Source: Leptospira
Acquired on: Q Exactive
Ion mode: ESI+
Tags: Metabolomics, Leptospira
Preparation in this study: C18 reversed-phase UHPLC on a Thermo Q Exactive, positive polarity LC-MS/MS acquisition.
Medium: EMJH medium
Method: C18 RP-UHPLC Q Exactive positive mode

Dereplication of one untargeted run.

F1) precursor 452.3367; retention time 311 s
0-10%:
329.247 / 161.133 [C12H17+] / 147.117 [C11H15+] / 149.133 / 135.117 / 201.164 / 95.085
10-50%:
258.229 / 175.148 [C13H19+]
50-100%:
257.226 [C19H29+ loss of C7H17NO5]
ID: Ion C26H46NO5+, likely [M+NH4]+ of C26H42O5; structure open. Likely class: Prenol lipids. (p = 1.00).
Chance of each structure for C26H42O5 [M+NH4]+: CC(C)C1=CC2=CCC3C(C)(C(=O)OCCOCCOCCO)CCCC3(C)C2CC1 0.21 | C=CC1(C)CCC2C(=CCC3C(C)(C(=O)OCCOCCOCCO)CCCC23C)C1 0.18 | none of these 0.61

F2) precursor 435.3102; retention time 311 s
0-10%:
147.116 [C11H15+] / 329.247 [C22H33O2+ loss of C4H10O3] / 135.117 [C10H15+] / 163.148 [C12H19+] / 105.070 [C8H9+] / 95.085 [C7H11+] / 133.101 [C10H13+] / 149.133 [C11H17+] / 121.101 [C9H13+]
10-50%:
258.229 / 161.132 [C12H17+] / 175.148 [C13H19+] / 435.306 [C26H43O5+ (precursor)]
50-100%:
257.226 [C19H29+ loss of C7H14O5]
ID: Ion formula C26H43O5+; adduct and structure open. This ion alone may not settle the call. (p = 0.97)

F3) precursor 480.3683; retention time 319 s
0-10%:
119.086 [C9H11+]
10-50%:
258.229 / 329.247 / 175.148 [C13H19+] / 111.117 [C8H15+] / 229.195 [C17H25+] / 161.132 [C12H17+] / 97.101 [C7H13+] / 330.251 / 105.070 [C8H9+] / 80.948 / 89.060
50-100%:
257.226 [C19H29+] / 413.266
ID: Ion C28H50NO5+, likely [M+NH4]+ of C28H46O5; structure open. Likely class: Prenol lipids. (p = 0.94)

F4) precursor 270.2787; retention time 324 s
0-10%:
71.086 [C5H11+ loss of C12H25NO] / 158.154 [C9H20NO+ loss of C8H16] / 69.070 [C5H9+] / 83.086 [C6H11+ loss of C11H25NO] / 84.081 [C5H10N+ loss of C12H26O] / 70.065 [C4H8N+] / 55.055 [C4H7+] / 85.101 [C6H13+ loss of C11H23NO] / 80.948 / 102.091 [C5H12NO+ loss of C12H24]
10-50%:
229.236 / 57.070 [C4H9+]
50-100%:
270.279 [C17H36NO+ (precursor)] / 228.232 [C14H30NO+ loss of C3H6]
ID: Ion C17H36NO+, likely [M+H]+ of C17H35NO; structure open. (p = 0.97)

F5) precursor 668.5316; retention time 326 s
0-10%:
283.176 [C12H27O7+] / 447.347 / 81.070 [C6H9+] / 283.263 [C18H35O2+] / 131.070 / 90.063
10-50%:
177.112 / 87.044 [C4H7O2+]
50-100%:
89.060 / 133.086
ID: Ion C35H74NO10+, likely [M+NH4]+ of C35H70O10; structure open. (p = 0.95)

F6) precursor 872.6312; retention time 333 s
0-10%:
87.044 [C4H7O2+] / 69.070 [C5H9+] / 177.112 / 95.086 / 81.070 / 83.086
10-50%:
89.060 [C4H9O2+] / 133.086 [C6H13O3+] / 310.281
50-100%:
309.278 [C20H37O2+]
ID: Ion C44H90NO15+, likely [M+NH4]+ of C44H86O15; structure open. (p = 0.92).
Chance of each structure for C44H86O15 [M+NH4]+: CCCCCCCCC=CCCCCCCCC(=O)OCCOCCOCCOCCOCCOCCOCCOCCOCCOCCOCCOCCOCCO (in silico) 0.20 | none of these 0.80

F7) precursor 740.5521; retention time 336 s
10-50%:
89.060 [C4H9O2+] / 310.281 / 133.086 [C6H13O3+]
50-100%:
309.278 [C20H37O2+]
ID: Ion C38H78NO12+, likely [M+NH4]+ of C38H74O12; structure open. Likely class: Fatty Acyls. (p = 1.00).
Chance of each structure for C38H74O12 [M+NH4]+: CCCCCCCCC=CCCCCCCCC(=O)OCCOCCOCCOCCOCCOCCOCCOCCOCCOCCO (in silico) 0.22 | none of these 0.78

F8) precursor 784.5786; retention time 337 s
0-10%:
87.044 / 177.112 / 69.070 / 81.070
10-50%:
89.060 [C4H9O2+] / 133.086 [C6H13O3+] / 310.281
50-100%:
309.278 [C20H37O2+]
ID: Ion C40H82NO13+, likely [M+NH4]+ of C40H78O13; structure open. (p = 0.98).
Chance of each structure for C40H78O13 [M+NH4]+: CCCCCCCCC=CCCCCCCCC(=O)OCCOCCOCCOCCOCCOCCOCCOCCOCCOCCOCCO (in silico) 0.20 | none of these 0.80

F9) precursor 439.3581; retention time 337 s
10-50%:
121.101 [C9H13+] / 95.086 [C7H11+] / 87.044 [C4H7O2+] / 80.948 / 151.112 [C10H15O+] / 109.101 [C8H13+] / 81.070 [C6H9+] / 133.101 [C10H13+] / 123.117 [C9H15+] / 421.310 / 123.081 [C8H11O+] / 89.060 / 147.117 [C11H15+]
50-100%:
439.359 [C30H47O2+ (precursor)]
ID: Ion formula C30H47O2+; adduct and structure open. (p = 1.00).
Chance of each structure for C30H48O3 [M+H-H2O]+: Testosterone undecanoate, CCCCCCCCCCC(=O)OC1CCC2C3CCC4=CC(=O)CCC4(C)C3CCC12C 0.17 | Oleanolic acid, CC1(C)CCC2(C(=O)O)CCC3(C)C(=CCC4C5(C)CCC(O)C(C)(C)C5CCC43C)C2C1 0.03 | Ursolic acid, CC1CCC2(C(=O)O)CCC3(C)C(=CCC4C5(C)CCC(O)C(C)(C)C5CCC43C)C2C1C 0.03 | Katonic acid, CC1(C(=O)O)CCC2(C)CCC3(C)C(=CCC4C5(C)CCC(O)C(C)(C)C5CCC43C)C2C1 0.03 | none of these 0.74

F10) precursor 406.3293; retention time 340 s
0-10%:
365.135 / 184.888 / 89.060 / 80.948
10-50%:
361.327
50-100%:
406.329 [C23H45NNaO3+ (precursor)] / 360.324 [C22H43NNaO+ loss of CH2O2]
ID: Ion C23H45NNaO3+, likely [M+Na]+ of C23H45NO3; structure open. This ion alone may not settle the call. (p = 0.91)

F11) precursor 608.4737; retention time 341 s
0-10%:
133.086 / 81.070 / 69.070 / 97.101
10-50%:
310.282 / 89.060
50-100%:
309.278 [C20H37O2+]
ID: Ion C32H66NO9+, likely [M+NH4]+ of C32H62O9; structure open. Likely class: Fatty Acyls. (p = 1.00).
Chance of each structure for C32H62O9 [M+NH4]+: CCCCCCCCC=CCCCCCCCC(=O)OCCOCCOCCOCCOCCOCCOCCO (in silico) 0.17 | none of these 0.83

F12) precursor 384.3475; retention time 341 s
10-50%:
97.101 [C7H13+] / 83.086 [C6H11+] / 321.315 [C22H41O+ loss of CH5NO2] / 303.304 [C22H39+ loss of CH7NO3] / 69.070 [C5H9+] / 95.085 [C7H11+] / 57.070 [C4H9+] / 111.117 [C8H15+] / 81.070 [C6H9+] / 109.101 [C8H13+] / 339.344 / 71.086 [C5H11+]
50-100%:
338.342 [C22H44NO+ loss of CH2O2] / 80.948
ID: Ion C23H46NO3+, likely [M+H]+ of C23H45NO3; structure open. (p = 0.94).
Chance of each structure for C23H45NO3 [M+H]+: 23-amino-23-oxotricosanoic acid, NC(=O)CCCCCCCCCCCCCCCCCCCCCC(=O)O 0.14 | none of these 0.86
